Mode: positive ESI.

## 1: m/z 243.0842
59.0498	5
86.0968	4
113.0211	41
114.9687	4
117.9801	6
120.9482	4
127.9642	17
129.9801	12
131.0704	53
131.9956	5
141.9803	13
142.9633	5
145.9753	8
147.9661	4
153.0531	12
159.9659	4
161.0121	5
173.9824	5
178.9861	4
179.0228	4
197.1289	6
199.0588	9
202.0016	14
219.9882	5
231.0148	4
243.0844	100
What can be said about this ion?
Likely formula C9H16O6 ([M+Na]+, ion C9H16NaO6+). Confidence 0.96. Retention 190 s.
Peak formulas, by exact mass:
59.0498: C3H7O+
113.0211: C3H6NaO3+
131.0704: C6H11O3+
153.0531: C6H10NaO3+
199.0588: C7H12NaO5+
243.0844: C9H16NaO6+ (precursor)
Structure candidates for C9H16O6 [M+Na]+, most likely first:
3-(2-hydroxypropanoyloxy)propyl 2-hydroxypropanoate, CC(O)C(=O)OCCCOC(=O)C(C)O: 8%
2-(2-hydroxypropanoyloxy)propyl 2-hydroxypropanoate, CC(COC(=O)C(C)O)OC(=O)C(C)O (in silico): 4%
other: 88%

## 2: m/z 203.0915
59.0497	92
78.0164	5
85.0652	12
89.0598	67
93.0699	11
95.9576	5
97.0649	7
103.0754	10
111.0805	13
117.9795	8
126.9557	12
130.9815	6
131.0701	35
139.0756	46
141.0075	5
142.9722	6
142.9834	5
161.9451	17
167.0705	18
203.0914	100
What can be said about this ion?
Composition C9H15O5+; not identified further. Possibly formed in the source. Confidence 0.91. Retention 193 s.
Peak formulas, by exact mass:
59.0497: C3H7O+
85.0652: C5H9O+
89.0598: C4H9O2+
93.0699: C7H9+
97.0649: C6H9O+
103.0754: C5H11O2+
111.0805: C7H11O+
131.0701: C6H11O3+
139.0756: C8H11O2+
167.0705: C9H11O3+
203.0914: C9H15O5+ (precursor)

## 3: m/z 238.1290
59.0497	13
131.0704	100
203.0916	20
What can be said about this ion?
Likely formula C9H16O6 ([M+NH4]+, ion C9H20NO6+). Confidence 0.99. Retention 193 s.
Peak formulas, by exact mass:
59.0497: C3H7O+
131.0704: C6H11O3+
203.0916: C9H15O5+

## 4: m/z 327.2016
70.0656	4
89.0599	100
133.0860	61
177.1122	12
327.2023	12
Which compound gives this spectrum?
heptaethylene glycol, OCCOCCOCCOCCOCCOCCOCCO; C14H30O8, [M+H]+. No standard was run. Class: Organooxygen compounds. Confidence 0.98. Retention 214 s.
Peak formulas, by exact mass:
89.0599: C4H9O2+ (*CCOCCO)
177.1122: C8H17O4+ (*CCOCCOCCOCCO)
327.2023: C14H31O8+ (precursor)
Structure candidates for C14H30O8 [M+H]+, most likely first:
heptaethylene glycol, OCCOCCOCCOCCOCCOCCOCCO: 98%
other: 2%

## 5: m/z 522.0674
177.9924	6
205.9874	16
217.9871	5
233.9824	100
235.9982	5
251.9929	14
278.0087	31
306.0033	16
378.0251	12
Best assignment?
Unassigned. Retention 217 s.

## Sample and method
Acquired on: Q Exactive
Method: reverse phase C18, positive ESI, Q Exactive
Material: Pickles
Extract: methanol-water 1:1
Dataset: Burger ingredients common human diet
